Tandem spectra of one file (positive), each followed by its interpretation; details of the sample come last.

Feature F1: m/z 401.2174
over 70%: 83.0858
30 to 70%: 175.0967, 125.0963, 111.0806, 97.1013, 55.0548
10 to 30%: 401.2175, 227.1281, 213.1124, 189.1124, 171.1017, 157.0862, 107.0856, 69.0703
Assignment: Main product ions: 125.0963 C8H13O+, 97.1013 C7H13+, 83.0858 C6H11+. Best ion formula, uncertain: C20H33O8+. Elutes at 3.8 min.

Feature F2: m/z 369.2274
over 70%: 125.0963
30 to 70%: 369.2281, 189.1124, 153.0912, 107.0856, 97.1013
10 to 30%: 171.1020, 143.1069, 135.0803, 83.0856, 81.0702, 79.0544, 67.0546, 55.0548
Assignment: Peaks explained: 189.1124 C9H17O4+, 153.0912 C9H13O2+, 125.0963 C8H13O+, 107.0856 C8H11+, 97.1013 C7H13+, 55.0548 C4H7+. The ion is C20H33O6+. Elutes at 3.8 min.

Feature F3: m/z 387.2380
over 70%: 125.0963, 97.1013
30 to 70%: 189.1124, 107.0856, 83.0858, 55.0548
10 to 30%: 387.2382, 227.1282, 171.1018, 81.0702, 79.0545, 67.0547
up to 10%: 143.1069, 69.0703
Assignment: The ion is C20H35O7+. Elutes at 3.8 min.

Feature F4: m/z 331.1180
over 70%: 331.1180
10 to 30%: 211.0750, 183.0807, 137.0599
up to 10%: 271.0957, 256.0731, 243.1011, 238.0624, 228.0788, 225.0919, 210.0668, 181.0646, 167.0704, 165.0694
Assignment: Assigned ions: 211.0750 C14H11O2+, 137.0599 C8H9O2+. The ion is C18H19O6+. Elutes at 3.8 min.

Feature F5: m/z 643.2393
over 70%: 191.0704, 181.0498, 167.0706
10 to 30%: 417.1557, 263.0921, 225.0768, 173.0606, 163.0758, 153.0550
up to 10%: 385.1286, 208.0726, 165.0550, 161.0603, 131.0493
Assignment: Main product ions: 191.0704 C11H11O3+, 181.0498 C9H9O4+, 173.0606 C11H9O2+, 167.0706 C9H11O3+. C33H38O13, [M+H]+: HDPP-syringaresinol or an isomer (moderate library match). COc1cc(C(=O)C(CO)Oc2c(OC)cc(C3OCC4C(c5cc(OC)c(O)c(OC)c5)OCC34)cc2OC)cc(OC)c1O. Elutes at 3.7 min.

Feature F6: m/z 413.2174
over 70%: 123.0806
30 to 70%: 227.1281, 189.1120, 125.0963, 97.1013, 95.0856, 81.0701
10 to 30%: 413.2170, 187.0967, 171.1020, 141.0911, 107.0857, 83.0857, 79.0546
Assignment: The ion is C21H33O8+. This ion alone may not settle the call. Elutes at 3.8 min.

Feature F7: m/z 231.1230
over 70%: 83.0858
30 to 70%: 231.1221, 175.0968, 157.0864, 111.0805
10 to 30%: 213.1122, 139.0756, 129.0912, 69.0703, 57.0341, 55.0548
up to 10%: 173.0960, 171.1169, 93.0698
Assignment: Fragment formulas: 175.0968 C8H15O4+, 157.0864 C8H13O3+, 111.0805 C7H11O+, 83.0858 C6H11+. The ion is C11H19O5+. Elutes at 3.8 min.

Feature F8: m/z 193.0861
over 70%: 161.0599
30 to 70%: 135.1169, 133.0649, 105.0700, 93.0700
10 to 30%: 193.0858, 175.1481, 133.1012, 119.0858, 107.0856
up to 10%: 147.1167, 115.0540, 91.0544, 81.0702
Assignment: Fragment formulas: 161.0599 C10H9O2+, 133.0649 C9H9O+, 119.0858 C9H11+, 107.0856 C8H11+, 105.0700 C8H9+, 93.0700 C7H9+. The ion is C11H13O3+. Elutes at 3.9 min.

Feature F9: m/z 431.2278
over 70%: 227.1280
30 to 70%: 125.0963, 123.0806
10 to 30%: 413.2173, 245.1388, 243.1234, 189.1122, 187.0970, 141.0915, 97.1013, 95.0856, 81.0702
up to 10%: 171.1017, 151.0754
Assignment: Main product ions: 227.1280 C12H19O4+, 125.0963 C8H13O+. The ion is C21H35O9+. Elutes at 3.8 min.

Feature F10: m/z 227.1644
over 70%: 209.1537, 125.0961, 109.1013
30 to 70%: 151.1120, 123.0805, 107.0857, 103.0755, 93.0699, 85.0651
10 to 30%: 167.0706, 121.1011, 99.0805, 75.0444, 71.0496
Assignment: Main product ions: 209.1537 C13H21O2+, 125.0961 C8H13O+, 109.1013 C8H13+. Ion C13H23O3+, likely [M+H]+ of C13H22O3; structure open. Elutes at 3.7 min.

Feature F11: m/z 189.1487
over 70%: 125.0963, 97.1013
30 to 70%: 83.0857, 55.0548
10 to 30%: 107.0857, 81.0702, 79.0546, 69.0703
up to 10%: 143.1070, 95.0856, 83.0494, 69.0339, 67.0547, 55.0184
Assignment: Fragments: 125.0963 C8H13O+, 107.0857 C8H11+, 97.1013 C7H13+, 83.0857 C6H11+, 79.0546 C6H7+, 55.0548 C4H7+. Ion C10H21O3+, likely [M+H]+ of C10H20O3; structure open. Elutes at 3.7 min.

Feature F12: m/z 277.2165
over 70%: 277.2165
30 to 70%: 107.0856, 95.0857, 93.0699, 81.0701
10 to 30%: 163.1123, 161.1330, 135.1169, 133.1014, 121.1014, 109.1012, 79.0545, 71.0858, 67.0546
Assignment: Fragments: 107.0856 C8H11+, 95.0857 C7H11+, 93.0699 C7H9+, 81.0701 C6H9+. The ion is C18H29O2+. Elutes at 3.8 min.

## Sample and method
Source: Homo sapiens
Acquired on: Q Exactive
Material: skin swab
Title: Pharm vs Control Skin study
Accession: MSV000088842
